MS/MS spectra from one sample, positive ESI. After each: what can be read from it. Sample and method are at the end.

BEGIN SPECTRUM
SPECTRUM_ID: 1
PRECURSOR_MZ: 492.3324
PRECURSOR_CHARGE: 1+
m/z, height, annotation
133.1012, 23, C10H13+
145.1012, 21, C11H13+
159.1170, 29, C12H15+
251.1798, 47, C19H23+
269.1898, 100, C19H25O+
425.2721, 24, 
439.2560, 23, 
457.2093, 42, 
457.2734, 28, 
475.2255, 24, 
END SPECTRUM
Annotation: The ion is C28H46NO6+. (p = 0.92). Retention 549 s.

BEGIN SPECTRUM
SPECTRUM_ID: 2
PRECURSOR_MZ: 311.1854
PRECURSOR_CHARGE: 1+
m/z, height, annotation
107.0854, 29, C8H11+
149.0961, 69, C10H13O+ (C7H14O4 lost)
191.1066, 27, C12H15O2+ (C5H12O3 lost)
201.1635, 44, C15H21+ (C2H6O5 lost)
215.1429, 24, C15H19O+ (C2H8O4 lost)
229.1587, 100, C16H21O+ (CH6O4 lost)
247.1695, 55, C16H23O2+ (CH2O2 + H2O lost)
257.1539, 36, C17H21O2+ (3 H2O lost)
275.1642, 88, C17H23O3+ (2 H2O lost)
293.1738, 32, C17H25O4+ (H2O lost)
END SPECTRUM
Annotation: The ion is C17H27O5+. (p = 1.00). Retention 545 s.

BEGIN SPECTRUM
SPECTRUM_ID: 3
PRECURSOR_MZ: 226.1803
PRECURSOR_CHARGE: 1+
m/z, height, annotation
81.0700, 27, C6H9+ (C7H15NO2 lost)
83.0856, 25, C6H11+ (C7H13NO2 lost)
95.0855, 25, C7H11+ (C6H13NO2 lost)
97.1011, 17, C7H13+ (C6H11NO2 lost)
107.0855, 21, C8H11+ (C5H13NO2 lost)
121.1011, 17, C9H13+ (C4H11NO2 lost)
163.1481, 37, C12H19+ (CH5NO2 lost)
180.1746, 78, C12H22N+ (CH2O2 lost)
181.1586, 13, C12H21O+ (CH3NO lost)
226.1801, 100, C13H24NO2+ precursor
END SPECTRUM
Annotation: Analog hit: Brassylic acid | O=C(O)CCCCCCCCCCCC(=O)O | [M+H-H2O]+ | delta -0.9840 | +HN -O. (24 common, 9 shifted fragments) Ion formula C13H24NO2+. Most simply O replaced by NH (such as acid to amide), position undetermined. The link is tentative. Retention 547 s.

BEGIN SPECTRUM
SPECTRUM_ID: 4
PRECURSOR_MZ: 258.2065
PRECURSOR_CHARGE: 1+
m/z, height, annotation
81.0700, 9, C6H9+ (C8H19NO3 lost)
83.0856, 7, C6H11+ (C8H17NO3 lost)
95.0855, 8, C7H11+ (C7H17NO3 lost)
107.0855, 9, C8H11+ (C6H17NO3 lost)
163.1481, 21, C12H19+ (C2H9NO3 lost)
173.1324, 8, C13H17+ (CH11NO3 lost)
180.1746, 23, C12H22N+ (C2H6O3 lost)
181.1585, 10, C12H21O+ (C2H7NO2 lost)
223.1692, 10, C14H23O2+ (H2O + NH3 lost)
226.1802, 100, C13H24NO2+ (CH4O lost)
END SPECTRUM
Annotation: The ion is C14H28NO3+. Class: Fatty Acyls. (p = 1.00). Retention 549 s.

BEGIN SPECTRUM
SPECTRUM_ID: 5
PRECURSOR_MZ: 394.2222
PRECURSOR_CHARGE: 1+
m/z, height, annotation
241.1950, 33, C18H25+ (C3H7NO6 lost)
284.2005, 67, C19H26NO+ (C2H6O5 lost)
285.1842, 62, C19H25O2+ (C2H7NO4 lost)
287.2010, 36, C19H27O2+ (C2H5NO4 lost)
313.1797, 44, C20H25O3+ (CH7NO3 lost)
331.1904, 52, C20H27O4+ (CH5NO2 lost)
358.2017, 100, C21H28NO4+ (2 H2O lost)
359.1848, 56, C21H27O5+ (H2O + NH3 lost)
376.2124, 63, C21H30NO5+ (H2O lost)
377.1955, 59, C21H29O6+ (NH3 lost)
END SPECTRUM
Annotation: The ion is C21H32NO6+. (p = 0.96). Retention 550 s.

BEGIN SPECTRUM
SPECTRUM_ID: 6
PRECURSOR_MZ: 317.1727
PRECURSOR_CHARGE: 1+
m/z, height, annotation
107.0855, 2, C8H11+
121.1011, 2, C9H13+ (C8H13NaO4 lost)
161.0960, 3, C11H13O+ (C6H13NaO3 lost)
203.1430, 37, C14H19O+ (C3H7NaO3 lost)
249.1848, 3, C16H25O2+ (CHNaO2 lost)
271.1696, 2, 
271.2055, 4, 
299.1641, 3, 
299.2005, 4, 
317.1728, 100, C17H26NaO4+ precursor
END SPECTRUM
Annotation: The ion is C17H26NaO4+. This ion alone may not settle the call. (p = 0.96). Retention 552 s.

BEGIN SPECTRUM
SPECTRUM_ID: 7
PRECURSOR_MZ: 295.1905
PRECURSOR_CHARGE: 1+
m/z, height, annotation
133.1010, 10, C10H13+ (C7H14O4 lost)
137.0596, 61, C8H9O2+ (C9H18O2 lost)
161.0960, 10, C11H13O+ (C6H14O3 lost)
175.1116, 11, C12H15O+ (C5H12O3 lost)
179.1065, 16, C11H15O2+ (C6H12O2 lost)
193.1221, 17, C12H17O2+ (C5H10O2 lost)
221.1172, 84, C13H17O3+ (C4H10O lost)
239.1276, 44, C13H19O4+ (C4H8 lost)
277.1797, 95, C17H25O3+ (H2O lost)
295.1903, 100, C17H27O4+ precursor
END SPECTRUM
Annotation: The ion is C17H27O4+. (p = 0.99). Retention 552 s.

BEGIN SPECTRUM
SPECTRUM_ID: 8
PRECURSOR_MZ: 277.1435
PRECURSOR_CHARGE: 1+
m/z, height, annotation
95.0854, 32, C7H11+ (C9H10O4 lost)
123.0804, 36, C8H11O+ (C8H10O3 lost)
165.0697, 34, C13H9+ (C3H12O4 lost)
189.0909, 30, C12H13O2+ (C4H8O2 lost)
217.1223, 44, C14H17O2+ (C2H4O2 lost)
231.1378, 100, C15H19O2+ (CH2O2 lost)
241.1221, 40, C16H17O2+ (2 H2O lost)
259.1328, 88, C16H19O3+ (H2O lost)
259.1689, 31, 
277.1435, 60, C16H21O4+ precursor
END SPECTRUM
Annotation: The ion is C16H21O4+. (p = 0.99). Retention 547 s.

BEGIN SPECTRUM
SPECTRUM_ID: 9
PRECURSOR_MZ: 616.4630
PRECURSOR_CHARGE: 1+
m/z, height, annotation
81.0700, 4, 
97.0648, 5, C6H9O+
99.0806, 8, C6H11O+
101.0961, 5, C6H13O+
115.0753, 18, C6H11O2+
117.0910, 100, C6H13O2+
121.1012, 4, 
175.1329, 48, C9H19O3+
233.1747, 17, C12H25O4+
291.2154, 4, 
END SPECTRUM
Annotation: PPG (10), CC(O)COC(C)COC(C)COC(C)COC(C)COC(C)COC(C)COC(C)COC(C)COC(C)CO or a close isomer (C30H62O11, [M+NH4]+). Class: Organooxygen compounds. (p = 0.92). Retention 550 s.
Chance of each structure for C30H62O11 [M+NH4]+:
- PPG (10), CC(O)COC(C)COC(C)COC(C)COC(C)COC(C)COC(C)COC(C)COC(C)COC(C)CO, p=0.47
- CC(O)COC(C)COC(C)COC(C)COC(C)COCC(C)OCC(C)OCC(C)OCC(C)OCC(C)O, p=0.10
- other, p=0.43

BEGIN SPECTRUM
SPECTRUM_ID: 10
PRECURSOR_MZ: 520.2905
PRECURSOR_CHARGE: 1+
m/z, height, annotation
107.0855, 39, C8H11+
119.0858, 44, C9H11+
121.1014, 42, C9H13+
133.1007, 41, C10H13+
145.1008, 39, C11H13+
439.2509, 48, 
457.2647, 42, 
467.2384, 55, 
485.2542, 100, C28H37O7+ (H2O + NH3 lost)
503.2728, 57, 
END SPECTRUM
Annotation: The ion is C28H42NO8+. (p = 0.98). Retention 550 s.

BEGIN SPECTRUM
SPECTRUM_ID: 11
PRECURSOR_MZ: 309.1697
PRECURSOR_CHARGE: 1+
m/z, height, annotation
161.0962, 4, C11H13O+ (C6H12O4 lost)
207.1015, 7, C12H15O3+ (C5H10O2 lost)
223.0600, 5, C11H11O5+ (C6H14 lost)
225.1116, 3, 
231.1379, 4, C15H19O2+ (C2H6O3 lost)
235.0961, 3, 
245.1537, 9, C16H21O2+ (CH2O2 + H2O lost)
249.1119, 11, C14H17O4+ (C3H8O lost)
291.1591, 83, C17H23O4+ (H2O lost)
309.1696, 100, C17H25O5+ precursor
END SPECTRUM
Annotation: C17H25O5+; most likely C17H24O5 as [M+H]+. No structure assigned. (p = 0.98). Retention 551 s.

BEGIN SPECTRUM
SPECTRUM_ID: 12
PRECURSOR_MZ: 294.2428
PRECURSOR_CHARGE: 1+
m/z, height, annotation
83.0856, 25, C6H11+
123.0804, 65, C8H11O+ (C10H21NO lost)
151.0754, 45, C9H11O2+ (C9H21N lost)
153.1273, 86, C10H17O+ (C8H15NO lost)
231.1381, 36, 
259.1329, 26, 
259.2056, 42, C18H27O+ (H2O + NH3 lost)
277.1434, 26, 
277.2160, 100, C18H29O2+ (NH3 lost)
294.2431, 31, C18H32NO2+ precursor
END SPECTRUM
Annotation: The ion is C18H32NO2+. (p = 0.97). Retention 548 s.

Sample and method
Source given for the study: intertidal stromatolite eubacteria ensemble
Mass spectrometer: Q Exactive
Sample metadata: extract: methanol (100%); material: pool water (dissolved organic matter); setting: stromatolite barrage pool; site: S1; method: C18 reverse phase, positive ESI, Q Exactive
Dataset: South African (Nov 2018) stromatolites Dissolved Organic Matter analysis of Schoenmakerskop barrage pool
